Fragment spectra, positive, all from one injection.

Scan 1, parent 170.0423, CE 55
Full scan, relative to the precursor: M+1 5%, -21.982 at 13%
m/z 55.0552[33%] C4H7+, 58.0659[12%] C3H8N+, 69.0269[7%], 69.0706[7%], 72.0451[100%] C3H6NO+ (C2H3NaO3 lost), 83.0860[26%], 89.0714[38%], 125.1584[7%]
Call: C5H9NNaO4+; most likely C5H9NO4 as [M+Na]+. No structure assigned. This ion alone may not settle the call. RT = 67 s

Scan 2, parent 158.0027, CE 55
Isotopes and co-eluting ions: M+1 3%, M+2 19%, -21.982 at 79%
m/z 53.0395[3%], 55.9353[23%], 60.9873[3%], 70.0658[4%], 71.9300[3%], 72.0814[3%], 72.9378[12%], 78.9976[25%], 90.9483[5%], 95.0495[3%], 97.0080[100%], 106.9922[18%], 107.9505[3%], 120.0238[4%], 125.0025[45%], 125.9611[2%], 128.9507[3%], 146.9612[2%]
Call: No annotation. RT = 83 s

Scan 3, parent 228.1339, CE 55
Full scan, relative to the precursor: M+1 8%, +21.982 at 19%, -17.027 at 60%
m/z 55.0550[10%] C4H7+, 56.0503[6%] C3H6N+, 72.0814[100%] C4H10N+, 84.0449[98%] C4H6NO+, 84.0811[3%], 85.0401[45%] C3H5N2O+, 86.0969[10%] C5H12N+, 113.0348[34%] C4H5N2O2+, 113.1075[52%] C6H13N2+, 118.0862[10%] C5H12NO2+, 138.0912[5%] C8H12NO+ (C2H6N2O2 lost), 141.1021[44%] C7H13N2O+ (C3H5NO2 lost), 169.0969[17%] C8H13N2O2+ (C2H5NO lost), 211.1080[5%] C10H15N2O3+ (NH3 lost)
Call: The ion is C10H18N3O3+. RT = 136 s

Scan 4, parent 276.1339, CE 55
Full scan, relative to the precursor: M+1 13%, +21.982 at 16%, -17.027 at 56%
m/z 57.0707[3%], 84.0449[40%] C4H6NO+, 91.0546[9%] C7H7+, 103.0544[5%] C8H7+, 120.0808[100%] C8H10N+, 121.0841[5%], 186.0912[8%] C12H12NO+ (C2H6N2O2 lost), 231.1141[3%]
Call: C14H18N3O3+; most likely C14H17N3O3 as [M+H]+. No structure assigned. RT = 184 s.
Structure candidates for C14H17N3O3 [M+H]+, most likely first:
- Cyclo(S-Phe-S-Gln), NC(=O)CCC1NC(=O)C(Cc2ccccc2)NC1=O 0.38
- not listed 0.62

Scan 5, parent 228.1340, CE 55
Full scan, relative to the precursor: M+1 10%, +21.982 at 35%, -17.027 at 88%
m/z 55.0551[4%], 69.0705[12%] C5H9+, 70.0658[100%] C4H8N+, 72.0814[27%] C4H10N+, 73.0403[7%] C2H5N2O+, 84.0449[19%] C4H6NO+, 84.0813[4%], 85.0401[41%] C3H5N2O+, 86.0969[20%] C5H12N+, 96.0811[15%] C6H10N+, 113.0347[6%] C4H5N2O2+, 113.1075[42%] C6H13N2+, 116.0706[14%] C5H10NO2+, 124.0756[4%], 141.1020[65%] C7H13N2O+ (C3H5NO2 lost), 169.0969[5%] C8H13N2O2+ (C2H5NO lost), 183.1129[3%], 211.1071[5%] C10H15N2O3+ (NH3 lost)
Call: The ion is C10H18N3O3+. Likely class: Carboxylic acids and derivatives. RT = 107 s.
Structure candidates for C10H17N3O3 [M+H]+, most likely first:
- CC(C)CC1NC(=O)C(CC(N)=O)NC1=O 0.07
- Cordycedipeptide A, CCC(C)C1NC(=O)C(CC(N)=O)NC1=O 0.06
- not listed 0.87

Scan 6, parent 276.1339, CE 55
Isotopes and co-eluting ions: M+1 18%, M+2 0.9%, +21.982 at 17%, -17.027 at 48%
m/z 84.0449[43%] C4H6NO+, 91.0546[3%], 103.0545[3%], 120.0808[100%] C8H10N+, 121.0843[6%], 186.0910[7%] C12H12NO+ (C2H6N2O2 lost), 231.1128[4%]
Call: C14H18N3O3+; most likely C14H17N3O3 as [M+H]+. No structure assigned. RT = 143 s.
Structure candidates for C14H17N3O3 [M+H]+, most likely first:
- Cyclo(S-Phe-S-Gln), NC(=O)CCC1NC(=O)C(Cc2ccccc2)NC1=O 0.54
- not listed 0.46

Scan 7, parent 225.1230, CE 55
m/z 56.0504[5%] C3H6N+, 57.0707[4%], 69.0705[4%], 79.0549[3%], 84.0449[100%] C4H6NO+, 86.0969[79%] C5H12N+, 91.0585[8%], 93.0704[9%] C7H9+, 197.1285[4%], 211.0075[5%]
Call: The ion is C11H17N2O3+. RT = 138 s.
Structure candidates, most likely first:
- Pyroglutamylleucine, CC(C)CC(NC(=O)C1CCC(=O)N1)C(=O)O as [M+H-H2O]+ 0.14
- CC(C)CC1NC(=O)C(CCC(=O)O)NC1=O as [M+H-H2O]+ 0.13
- CC(C)CC1NC(=O)C2CC(=O)CN2C1=O as [M+H]+ (in silico) 0.03
- not listed 0.70

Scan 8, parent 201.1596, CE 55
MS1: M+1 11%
m/z 56.0503[9%] C3H6N+, 57.0707[2%], 58.0660[6%] C3H8N+, 72.0815[3%], 74.0607[100%] C3H8NO+, 81.0705[8%] C6H9+, 83.0497[2%], 84.0813[6%] C5H10N+, 94.0656[3%], 112.0759[16%] C6H10NO+ (C4H11NO lost), 123.1169[16%] C9H15+ (CH6N2O2 lost), 138.1276[2%], 201.1598[4%] C10H21N2O2+ precursor
Call: C10H21N2O2+; most likely C10H20N2O2 as [M+H]+. No structure assigned. RT = 76 s.
Structure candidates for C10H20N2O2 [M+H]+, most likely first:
- N-(1-hydroxy-2,2,6,6-tetramethylpiperidin-4-yl)formamide, CC1(C)CC(NC=O)CC(C)(C)N1O 0.46
- CC1C(=NO)CC(C)(C)N(O)C1(C)C 0.07
- 1-hydroxy-4-methanimidoyl-2,2,6,6-tetramethylpiperidin-4-ol, CC1(C)CC(O)(C=N)CC(C)(C)N1O 0.06
- not listed 0.41

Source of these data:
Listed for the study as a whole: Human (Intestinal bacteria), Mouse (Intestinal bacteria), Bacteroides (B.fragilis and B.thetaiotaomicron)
MS platform: Thermo Q-Exactive HF
This injection: time: 24 h; material: microbial cells; method: Fmoc-derivatization-LC-HRMS; treatment: 13C-labelled inulin tracer; sample source: mouse feces
Title: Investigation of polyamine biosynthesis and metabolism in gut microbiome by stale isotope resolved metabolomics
